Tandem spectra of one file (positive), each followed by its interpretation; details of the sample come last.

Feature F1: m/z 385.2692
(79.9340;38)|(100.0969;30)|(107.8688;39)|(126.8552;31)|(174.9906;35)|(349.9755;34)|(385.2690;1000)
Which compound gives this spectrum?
Not annotated. Retention 702 s.

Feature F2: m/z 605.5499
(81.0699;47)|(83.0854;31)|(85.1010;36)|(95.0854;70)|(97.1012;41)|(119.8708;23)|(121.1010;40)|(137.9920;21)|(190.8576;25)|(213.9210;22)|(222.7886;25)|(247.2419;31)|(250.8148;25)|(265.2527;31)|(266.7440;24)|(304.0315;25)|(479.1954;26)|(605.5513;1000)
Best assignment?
Composition C39H73O4+; not identified further. Likely class: Glycerolipids. Retention 703 s.

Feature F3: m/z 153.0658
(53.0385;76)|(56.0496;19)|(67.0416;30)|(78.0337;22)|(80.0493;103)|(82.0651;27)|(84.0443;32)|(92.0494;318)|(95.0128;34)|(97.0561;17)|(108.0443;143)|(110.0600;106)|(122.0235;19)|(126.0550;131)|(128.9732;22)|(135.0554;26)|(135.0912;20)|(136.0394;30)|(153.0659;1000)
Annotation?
C7H8N2O2, [M+H]+: Cn1ccc(=O)c(C(=N)O)c1 or an isomer (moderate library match). Could also be N1-Methyl-2-pyridone-5-carboxamide (Cn1cc(C(=N)O)ccc1=O). (Pyridines and derivatives). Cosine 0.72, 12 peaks. Retention 704 s.

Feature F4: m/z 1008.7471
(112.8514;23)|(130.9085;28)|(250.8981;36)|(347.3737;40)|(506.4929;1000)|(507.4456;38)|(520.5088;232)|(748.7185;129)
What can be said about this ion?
Unassigned. Retention 707 s.

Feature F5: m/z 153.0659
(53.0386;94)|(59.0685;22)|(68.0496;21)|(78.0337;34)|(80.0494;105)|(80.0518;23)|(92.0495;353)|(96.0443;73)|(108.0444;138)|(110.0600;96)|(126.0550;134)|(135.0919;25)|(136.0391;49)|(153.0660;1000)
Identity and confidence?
[M+H]+ of C7H8N2O2; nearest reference c1c(C(=N)O)c(=O)ccn1C, or a close isomer. Belongs to Organoheterocyclic compounds / Pyridines and derivatives. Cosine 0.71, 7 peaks. Retention 708 s.

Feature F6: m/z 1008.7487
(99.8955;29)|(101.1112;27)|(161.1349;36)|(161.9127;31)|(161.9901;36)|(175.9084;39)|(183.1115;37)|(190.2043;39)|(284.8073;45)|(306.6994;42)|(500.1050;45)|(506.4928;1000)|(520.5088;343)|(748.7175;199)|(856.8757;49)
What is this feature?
No confident match or formula. Retention 710 s.

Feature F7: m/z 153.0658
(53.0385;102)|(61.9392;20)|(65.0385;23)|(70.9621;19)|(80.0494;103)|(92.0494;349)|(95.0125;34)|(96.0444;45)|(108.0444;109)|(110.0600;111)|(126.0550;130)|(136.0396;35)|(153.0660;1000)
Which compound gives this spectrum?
Level 3: C7H8N2O2 | [M+H]+ | Cn1ccc(=O)c(C(=N)O)c1 or isomer. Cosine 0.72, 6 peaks. Retention 711 s.

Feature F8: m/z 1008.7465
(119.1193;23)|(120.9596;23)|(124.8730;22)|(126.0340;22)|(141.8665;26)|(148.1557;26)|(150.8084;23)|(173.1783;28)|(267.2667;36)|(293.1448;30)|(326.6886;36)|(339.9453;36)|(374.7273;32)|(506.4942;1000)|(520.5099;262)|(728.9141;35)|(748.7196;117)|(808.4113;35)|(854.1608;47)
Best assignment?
No annotation. Retention 717 s.

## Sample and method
Mass spectrometer: Orbitrap Fusion Lumos
Preparation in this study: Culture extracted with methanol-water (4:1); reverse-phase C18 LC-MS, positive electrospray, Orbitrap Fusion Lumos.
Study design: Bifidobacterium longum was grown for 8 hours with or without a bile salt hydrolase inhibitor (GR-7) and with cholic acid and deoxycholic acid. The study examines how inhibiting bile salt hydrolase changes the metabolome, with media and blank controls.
Run type: pooled QC
Method: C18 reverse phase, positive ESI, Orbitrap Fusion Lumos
Dataset: Bile salt hydrolase Inhibitor (GR-7) and Cholic acid (CA)/Deoxycholic Acid (DCA) treated Bifidobacterium Samples
Accession: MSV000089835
